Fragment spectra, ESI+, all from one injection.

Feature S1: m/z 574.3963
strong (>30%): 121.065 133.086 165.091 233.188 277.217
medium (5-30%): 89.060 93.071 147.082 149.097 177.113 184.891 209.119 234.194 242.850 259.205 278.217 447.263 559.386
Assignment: Ion C30H56NO9+, likely [M+NH4]+ of C30H52O9; structure open. Estimated probability 0.93. RT = 9.2 min.
Peak assignments: 89.060 C4H9O2+; 93.071 C7H9+; 121.065 C8H9O+; 149.097 C10H13O+; 165.091 C10H13O2+; 209.119 C12H17O3+; 259.205 C18H27O+; 277.217 C18H29O2+; 447.263 C22H39O9+
Ranked candidates for C30H52O9 [M+NH4]+: CCCCCCCCc1ccc(OCCOCCOCCOCCOCCOCCOCCC(=O)OC)cc1 (0.18); not listed (0.82)

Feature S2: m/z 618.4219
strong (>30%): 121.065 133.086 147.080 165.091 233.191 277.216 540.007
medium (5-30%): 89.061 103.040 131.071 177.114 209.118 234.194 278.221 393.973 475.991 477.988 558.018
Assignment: Composition C32H60NO10+; not identified further. Estimated probability 0.98. RT = 9.1 min.
Peak assignments: 89.061 C4H9O2+; 103.040 C4H7O3+; 121.065 C8H9O+; 165.091 C10H13O2+; 209.118 C12H17O3+; 233.191 C16H25O+; 277.216 C18H29O2+

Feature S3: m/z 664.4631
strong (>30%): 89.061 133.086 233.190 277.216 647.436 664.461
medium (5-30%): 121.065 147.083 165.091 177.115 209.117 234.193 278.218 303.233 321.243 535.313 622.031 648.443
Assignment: Composition C34H66NO11+; not identified further. Class: Benzene and substituted derivatives. Estimated probability 0.99. RT = 9.4 min.
Peak assignments: 89.061 C4H9O2+; 121.065 C8H9O+; 165.091 C10H13O2+; 209.117 C12H17O3+; 233.190 C16H25O+; 277.216 C18H29O2+; 303.233 C20H31O2+; 321.243 C20H33O3+; 535.313 C26H47O11+; 647.436 C34H63O11+; 664.461 C34H66NO11+ (precursor)

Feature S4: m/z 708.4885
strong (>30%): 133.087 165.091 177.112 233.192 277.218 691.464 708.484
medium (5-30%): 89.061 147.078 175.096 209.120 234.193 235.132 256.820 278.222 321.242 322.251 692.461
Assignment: Composition C36H70NO12+; not identified further. Estimated probability 0.98. RT = 8.8 min.
Peak assignments: 89.061 C4H9O2+; 165.091 C10H13O2+; 175.096 C8H15O4+; 233.192 C16H25O+; 235.132 C14H19O3+; 277.218 C18H29O2+; 321.242 C20H33O3+; 691.464 C36H67O12+; 692.461 C35H66NO12+; 708.484 C36H70NO12+ (precursor)

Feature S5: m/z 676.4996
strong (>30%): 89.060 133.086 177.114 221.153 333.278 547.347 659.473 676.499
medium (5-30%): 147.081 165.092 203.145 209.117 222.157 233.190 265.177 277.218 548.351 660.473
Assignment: Composition C36H70NO10+; not identified further. Class: Benzene and substituted derivatives. Estimated probability 0.97. RT = 7.9 min.
Peak assignments: 165.092 C10H13O2+; 203.145 C14H19O+; 209.117 C12H17O3+; 233.190 C16H25O+; 277.218 C18H29O2+; 333.278 C22H37O2+; 547.347 C28H51O10+; 659.473 C36H67O10+; 660.473 C35H66NO10+; 676.499 C36H70NO10+ (precursor)

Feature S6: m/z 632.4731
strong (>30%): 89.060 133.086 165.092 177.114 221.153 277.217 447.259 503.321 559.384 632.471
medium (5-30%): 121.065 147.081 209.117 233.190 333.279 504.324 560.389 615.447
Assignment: Ion C34H66NO9+, likely [M+NH4]+ of C34H62O9; structure open. Class: Benzene and substituted derivatives. Estimated probability 0.99. RT = 7.9 min.
Peak assignments: 121.065 C8H9O+; 165.092 C10H13O2+; 209.117 C12H17O3+; 233.190 C16H25O+; 277.217 C18H29O2+; 333.279 C22H37O2+; 447.259 C22H39O9+; 503.321 C26H47O9+; 559.384 C30H55O9+; 615.447 C34H63O9+; 632.471 C34H66NO9+ (precursor)

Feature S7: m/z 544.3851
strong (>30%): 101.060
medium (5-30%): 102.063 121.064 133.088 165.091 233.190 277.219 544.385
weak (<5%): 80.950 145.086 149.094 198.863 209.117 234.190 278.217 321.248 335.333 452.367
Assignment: Ion C29H54NO8+, likely [M+NH4]+ of C29H50O8; structure open. Estimated probability 0.92. RT = 7.7 min.
Peak assignments: 101.060 C5H9O2+; 121.064 C8H9O+; 165.091 C10H13O2+; 233.190 C16H25O+; 277.219 C18H29O2+; 544.385 C29H54NO8+ (precursor)

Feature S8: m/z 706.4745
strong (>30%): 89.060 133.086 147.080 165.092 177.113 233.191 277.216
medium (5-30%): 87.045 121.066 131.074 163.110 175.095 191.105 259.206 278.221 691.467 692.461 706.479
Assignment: Composition C36H68NO12+; not identified further. Estimated probability 0.98. RT = 9.0 min.
Peak assignments: 87.045 C4H7O2+; 89.060 C4H9O2+; 121.066 C8H9O+; 165.092 C10H13O2+; 233.191 C16H25O+; 259.206 C18H27O+; 277.216 C18H29O2+; 692.461 C35H66NO12+; 706.479 C36H68NO12+ (precursor)

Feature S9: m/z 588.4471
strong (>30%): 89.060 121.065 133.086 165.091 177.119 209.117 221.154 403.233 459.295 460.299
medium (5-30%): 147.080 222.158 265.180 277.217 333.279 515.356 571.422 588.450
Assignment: Ion C32H62NO8+, likely [M+NH4]+ of C32H58O8; structure open. Class: Benzene and substituted derivatives. Estimated probability 0.91. RT = 7.9 min.
Peak assignments: 121.065 C8H9O+; 165.091 C10H13O2+; 209.117 C12H17O3+; 265.180 C16H25O3+; 277.217 C18H29O2+; 403.233 C20H35O8+; 459.295 C24H43O8+; 515.356 C28H51O8+; 571.422 C32H59O8+; 588.450 C32H62NO8+ (precursor)

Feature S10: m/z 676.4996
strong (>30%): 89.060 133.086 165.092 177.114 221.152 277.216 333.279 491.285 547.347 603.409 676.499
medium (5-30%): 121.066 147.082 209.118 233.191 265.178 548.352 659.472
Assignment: Ion C36H70NO10+, likely [M+NH4]+ of C36H66O10; structure open. Class: Benzene and substituted derivatives. Estimated probability 0.97. RT = 7.9 min.
Peak assignments: 121.066 C8H9O+; 165.092 C10H13O2+; 209.118 C12H17O3+; 233.191 C16H25O+; 277.216 C18H29O2+; 333.279 C22H37O2+; 491.285 C24H43O10+; 547.347 C28H51O10+; 603.409 C32H59O10+; 659.472 C36H67O10+; 676.499 C36H70NO10+ (precursor)

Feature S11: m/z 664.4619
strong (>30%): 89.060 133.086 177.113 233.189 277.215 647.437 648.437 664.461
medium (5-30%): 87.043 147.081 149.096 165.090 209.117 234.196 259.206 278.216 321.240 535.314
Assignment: Composition C34H66NO11+; not identified further. Class: Benzene and substituted derivatives. Estimated probability 0.99. RT = 9.3 min.
Peak assignments: 87.043 C4H7O2+; 89.060 C4H9O2+; 149.096 C10H13O+; 209.117 C12H17O3+; 233.189 C16H25O+; 259.206 C18H27O+; 277.215 C18H29O2+; 535.314 C26H47O11+; 647.437 C34H63O11+; 648.437 C33H62NO11+; 664.461 C34H66NO11+ (precursor)

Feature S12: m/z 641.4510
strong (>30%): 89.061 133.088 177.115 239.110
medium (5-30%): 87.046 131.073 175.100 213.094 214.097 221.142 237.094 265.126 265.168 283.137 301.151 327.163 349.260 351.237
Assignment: No confident match or formula. RT = 8.2 min

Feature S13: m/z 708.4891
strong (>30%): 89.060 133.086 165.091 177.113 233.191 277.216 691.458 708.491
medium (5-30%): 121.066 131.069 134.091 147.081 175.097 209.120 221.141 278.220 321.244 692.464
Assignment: Composition C36H70NO12+; not identified further. Estimated probability 0.98. RT = 7.8 min.
Peak assignments: 89.060 C4H9O2+; 121.066 C8H9O+; 165.091 C10H13O2+; 175.097 C8H15O4+; 233.191 C16H25O+; 277.216 C18H29O2+; 321.244 C20H33O3+; 692.464 C35H66NO12+; 708.491 C36H70NO12+ (precursor)

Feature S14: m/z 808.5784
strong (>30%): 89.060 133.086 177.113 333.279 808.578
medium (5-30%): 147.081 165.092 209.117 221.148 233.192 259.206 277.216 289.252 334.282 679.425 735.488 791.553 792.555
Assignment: Ion C42H82NO13+, likely [M+NH4]+ of C42H78O13; structure open. Class: Benzene and substituted derivatives. Estimated probability 0.95. RT = 7.8 min.
Peak assignments: 89.060 C4H9O2+; 165.092 C10H13O2+; 209.117 C12H17O3+; 233.192 C16H25O+; 259.206 C18H27O+; 277.216 C18H29O2+; 289.252 C20H33O+; 333.279 C22H37O2+; 679.425 C34H63O13+; 735.488 C38H71O13+; 791.553 C42H79O13+; 808.578 C42H82NO13+ (precursor)

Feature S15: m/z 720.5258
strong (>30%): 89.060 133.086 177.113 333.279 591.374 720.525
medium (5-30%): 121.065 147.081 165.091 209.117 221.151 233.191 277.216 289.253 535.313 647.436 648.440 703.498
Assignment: Ion C38H74NO11+, likely [M+NH4]+ of C38H70O11; structure open. Class: Benzene and substituted derivatives. Estimated probability 0.94. RT = 7.9 min.
Peak assignments: 121.065 C8H9O+; 165.091 C10H13O2+; 209.117 C12H17O3+; 233.191 C16H25O+; 277.216 C18H29O2+; 289.253 C20H33O+; 333.279 C22H37O2+; 535.313 C26H47O11+; 591.374 C30H55O11+; 647.436 C34H63O11+; 703.498 C38H71O11+; 720.525 C38H74NO11+ (precursor)

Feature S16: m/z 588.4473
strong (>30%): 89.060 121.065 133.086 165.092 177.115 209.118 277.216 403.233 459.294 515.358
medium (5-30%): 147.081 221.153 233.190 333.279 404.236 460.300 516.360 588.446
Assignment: Composition C32H62NO8+; not identified further. Class: Benzene and substituted derivatives. Estimated probability 0.92. RT = 7.9 min.
Peak assignments: 121.065 C8H9O+; 165.092 C10H13O2+; 209.118 C12H17O3+; 233.190 C16H25O+; 277.216 C18H29O2+; 403.233 C20H35O8+; 459.294 C24H43O8+; 515.358 C28H51O8+; 588.446 C32H62NO8+ (precursor)

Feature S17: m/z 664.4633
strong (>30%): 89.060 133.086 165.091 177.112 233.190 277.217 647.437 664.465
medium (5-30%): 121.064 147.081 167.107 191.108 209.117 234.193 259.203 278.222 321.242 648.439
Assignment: Ion C34H66NO11+, likely [M+NH4]+ of C34H62O11; structure open. Estimated probability 0.93. RT = 7.8 min.
Peak assignments: 89.060 C4H9O2+; 121.064 C8H9O+; 165.091 C10H13O2+; 167.107 C10H15O2+; 191.108 C12H15O2+; 209.117 C12H17O3+; 233.190 C16H25O+; 277.217 C18H29O2+; 321.242 C20H33O3+; 647.437 C34H63O11+; 664.465 C34H66NO11+ (precursor)
Ranked candidates for C34H62O11 [M+NH4]+: Oxtoxynol-10, CC(C)(C)CC(C)(C)c1ccc(OCCOCCOCCOCCOCCOCCOCCOCCOCCOCCO)cc1 (0.47); CCCCCCCCc1ccc(OCCOCCOCCOCCOCCOCCOCCOCCOCCOCCO)cc1 (0.09); CCCCCC(C)(C)c1ccc(OCCOCCOCCOCCOCCOCCOCCOCCOCCOCCO)cc1 (0.03); not listed (0.41)

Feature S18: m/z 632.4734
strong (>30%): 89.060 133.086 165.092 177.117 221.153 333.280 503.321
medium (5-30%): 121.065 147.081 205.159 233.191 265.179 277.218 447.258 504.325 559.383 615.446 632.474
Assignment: Composition C34H66NO9+; not identified further. Class: Benzene and substituted derivatives. Estimated probability 0.99. RT = 7.9 min.
Peak assignments: 121.065 C8H9O+; 165.092 C10H13O2+; 205.159 C14H21O+; 233.191 C16H25O+; 265.179 C16H25O3+; 277.218 C18H29O2+; 333.280 C22H37O2+; 447.258 C22H39O9+; 503.321 C26H47O9+; 559.383 C30H55O9+; 615.446 C34H63O9+; 632.474 C34H66NO9+ (precursor)

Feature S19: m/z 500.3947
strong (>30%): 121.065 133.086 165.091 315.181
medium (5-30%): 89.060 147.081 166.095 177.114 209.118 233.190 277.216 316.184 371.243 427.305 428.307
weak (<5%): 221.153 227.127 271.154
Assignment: Ion C28H54NO6+, likely [M+NH4]+ of C28H50O6; structure open. Class: Benzene and substituted derivatives. Estimated probability 0.99. RT = 8.0 min.
Peak assignments: 121.065 C8H9O+; 165.091 C10H13O2+; 209.118 C12H17O3+; 227.127 C12H19O4+; 233.190 C16H25O+; 271.154 C14H23O5+; 315.181 C16H27O6+; 371.243 C20H35O6+; 427.305 C24H43O6+
Ranked candidates for C28H50O6 [M+NH4]+: CC(C)(C)CC(C)(C)c1ccc(OCCOCCOCCOCCOCCOC(C)(C)C)cc1 (in silico) (0.19); not listed (0.81)

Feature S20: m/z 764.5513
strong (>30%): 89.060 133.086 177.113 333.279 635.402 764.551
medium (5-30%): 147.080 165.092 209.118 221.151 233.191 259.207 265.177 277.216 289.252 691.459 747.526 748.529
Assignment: Ion C40H78NO12+, likely [M+NH4]+ of C40H74O12; structure open. Class: Benzene and substituted derivatives. Estimated probability 0.92. RT = 7.8 min.
Peak assignments: 89.060 C4H9O2+; 165.092 C10H13O2+; 209.118 C12H17O3+; 233.191 C16H25O+; 259.207 C18H27O+; 277.216 C18H29O2+; 289.252 C20H33O+; 333.279 C22H37O2+; 635.402 C32H59O12+; 691.459 C36H67O12+; 747.526 C40H75O12+; 748.529 C39H74NO12+; 764.551 C40H78NO12+ (precursor)

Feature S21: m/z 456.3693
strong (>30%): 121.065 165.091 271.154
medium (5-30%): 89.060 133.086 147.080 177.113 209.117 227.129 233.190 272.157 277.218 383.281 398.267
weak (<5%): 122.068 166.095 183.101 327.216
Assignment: Ion C26H50NO5+, likely [M+NH4]+ of C26H46O5; structure open. Class: Benzene and substituted derivatives. Estimated probability 0.98. RT = 8.0 min.
Peak assignments: 121.065 C8H9O+; 165.091 C10H13O2+; 183.101 C10H15O3+; 209.117 C12H17O3+; 227.129 C12H19O4+; 233.190 C16H25O+; 271.154 C14H23O5+; 383.281 C22H39O5+
Ranked candidates for C26H46O5 [M+NH4]+: CC(C)(C)CC(C)(C)c1ccc(OCCOCCOCCOCCOC(C)(C)C)cc1 (in silico) (0.13); not listed (0.87)

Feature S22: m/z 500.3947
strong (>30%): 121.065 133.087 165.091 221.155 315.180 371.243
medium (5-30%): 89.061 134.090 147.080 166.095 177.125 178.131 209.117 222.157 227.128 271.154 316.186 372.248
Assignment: Ion C28H54NO6+, likely [M+NH4]+ of C28H50O6; structure open. Class: Benzene and substituted derivatives. Estimated probability 0.97. RT = 7.9 min.
Peak assignments: 121.065 C8H9O+; 165.091 C10H13O2+; 209.117 C12H17O3+; 227.128 C12H19O4+; 271.154 C14H23O5+; 315.180 C16H27O6+; 371.243 C20H35O6+

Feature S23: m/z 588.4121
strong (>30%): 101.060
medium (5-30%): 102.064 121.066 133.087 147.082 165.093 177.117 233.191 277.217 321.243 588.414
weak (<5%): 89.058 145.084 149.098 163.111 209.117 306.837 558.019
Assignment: Ion C31H58NO9+, likely [M+NH4]+ of C31H54O9; structure open. Estimated probability 0.97. RT = 7.7 min.
Peak assignments: 101.060 C5H9O2+; 121.066 C8H9O+; 165.093 C10H13O2+; 209.117 C12H17O3+; 233.191 C16H25O+; 277.217 C18H29O2+; 321.243 C20H33O3+; 588.414 C31H58NO9+ (precursor)
Ranked candidates for C31H54O9 [M+NH4]+: CCCCCCCCc1ccc(OCCOCCOCCOCCOCCOCCOCCOC(=O)CC)cc1 (in silico) (0.18); CCCCCCCCc1ccc(OCCOCCOCCOCCOCCOCCOCCC(=O)OCC)cc1 (0.05); CCC(=O)OCCOCCOCCOCCOCCOCCOCCOc1ccc(C(C)(C)CC(C)(C)C)cc1 (in silico) (0.03); not listed (0.74)

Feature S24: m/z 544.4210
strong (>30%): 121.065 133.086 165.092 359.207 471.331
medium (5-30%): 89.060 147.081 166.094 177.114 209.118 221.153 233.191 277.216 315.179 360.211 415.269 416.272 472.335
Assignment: Ion C30H58NO7+, likely [M+NH4]+ of C30H54O7; structure open. Class: Benzene and substituted derivatives. Estimated probability 1.00. RT = 8.0 min.
Peak assignments: 121.065 C8H9O+; 165.092 C10H13O2+; 209.118 C12H17O3+; 233.191 C16H25O+; 277.216 C18H29O2+; 315.179 C16H27O6+; 359.207 C18H31O7+; 415.269 C22H39O7+; 471.331 C26H47O7+

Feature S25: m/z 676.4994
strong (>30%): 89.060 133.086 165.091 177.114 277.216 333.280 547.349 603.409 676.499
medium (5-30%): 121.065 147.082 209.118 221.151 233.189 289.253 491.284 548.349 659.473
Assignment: Ion C36H70NO10+, likely [M+NH4]+ of C36H66O10; structure open. Class: Benzene and substituted derivatives. Estimated probability 0.97. RT = 7.9 min.
Peak assignments: 121.065 C8H9O+; 165.091 C10H13O2+; 209.118 C12H17O3+; 233.189 C16H25O+; 277.216 C18H29O2+; 289.253 C20H33O+; 333.280 C22H37O2+; 491.284 C24H43O10+; 547.349 C28H51O10+; 548.349 C27H50NO10+; 603.409 C32H59O10+; 659.473 C36H67O10+; 676.499 C36H70NO10+ (precursor)

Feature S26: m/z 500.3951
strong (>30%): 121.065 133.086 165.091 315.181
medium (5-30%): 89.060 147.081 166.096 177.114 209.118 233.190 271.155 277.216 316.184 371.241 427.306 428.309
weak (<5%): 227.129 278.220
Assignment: Ion C28H54NO6+, likely [M+NH4]+ of C28H50O6; structure open. Class: Benzene and substituted derivatives. Estimated probability 0.99. RT = 8.0 min.
Peak assignments: 121.065 C8H9O+; 165.091 C10H13O2+; 209.118 C12H17O3+; 227.129 C12H19O4+; 233.190 C16H25O+; 271.155 C14H23O5+; 315.181 C16H27O6+; 371.241 C20H35O6+; 427.306 C24H43O6+
Ranked candidates for C28H50O6 [M+NH4]+: CC(C)(C)CC(C)(C)c1ccc(OCCOCCOCCOCCOCCOC(C)(C)C)cc1 (in silico) (0.19); not listed (0.81)

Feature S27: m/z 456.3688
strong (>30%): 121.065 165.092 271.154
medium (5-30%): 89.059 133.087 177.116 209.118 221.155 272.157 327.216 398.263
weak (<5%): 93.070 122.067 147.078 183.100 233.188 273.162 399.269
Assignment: Ion C26H50NO5+, likely [M+NH4]+ of C26H46O5; structure open. Class: Benzene and substituted derivatives. Estimated probability 0.96. RT = 8.0 min.
Peak assignments: 121.065 C8H9O+; 165.092 C10H13O2+; 209.118 C12H17O3+; 271.154 C14H23O5+; 327.216 C18H31O5+
Ranked candidates for C26H46O5 [M+NH4]+: CC(C)(C)CC(C)(C)c1ccc(OCCOCCOCCOCCOC(C)(C)C)cc1 (in silico) (0.13); not listed (0.87)

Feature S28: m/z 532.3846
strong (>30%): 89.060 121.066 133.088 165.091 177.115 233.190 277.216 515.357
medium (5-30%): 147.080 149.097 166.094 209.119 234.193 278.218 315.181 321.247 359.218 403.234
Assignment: Composition C28H54NO8+; not identified further. Class: Benzene and substituted derivatives. Estimated probability 1.00. RT = 7.8 min.
Peak assignments: 121.066 C8H9O+; 149.097 C10H13O+; 165.091 C10H13O2+; 209.119 C12H17O3+; 233.190 C16H25O+; 277.216 C18H29O2+; 315.181 C16H27O6+; 403.234 C20H35O8+; 515.357 C28H51O8+

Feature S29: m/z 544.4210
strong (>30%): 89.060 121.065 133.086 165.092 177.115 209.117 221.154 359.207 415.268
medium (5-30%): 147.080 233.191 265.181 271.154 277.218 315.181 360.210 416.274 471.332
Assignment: Composition C30H58NO7+; not identified further. Class: Benzene and substituted derivatives. Estimated probability 1.00. RT = 7.9 min.
Peak assignments: 121.065 C8H9O+; 165.092 C10H13O2+; 209.117 C12H17O3+; 233.191 C16H25O+; 265.181 C16H25O3+; 271.154 C14H23O5+; 277.218 C18H29O2+; 315.181 C16H27O6+; 359.207 C18H31O7+; 415.268 C22H39O7+; 471.332 C26H47O7+

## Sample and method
MS platform: maXis
Study design: Fecal samples from people with HIV who use opioids and methamphetamine were profiled by untargeted metabolomics. Each sample was run with and without a buffer, alongside blanks and standard mixes. The design mainly compares the two preparations.
Method: C18 RP-UHPLC, Bruker maXis Impact
Run type: blank
Dataset: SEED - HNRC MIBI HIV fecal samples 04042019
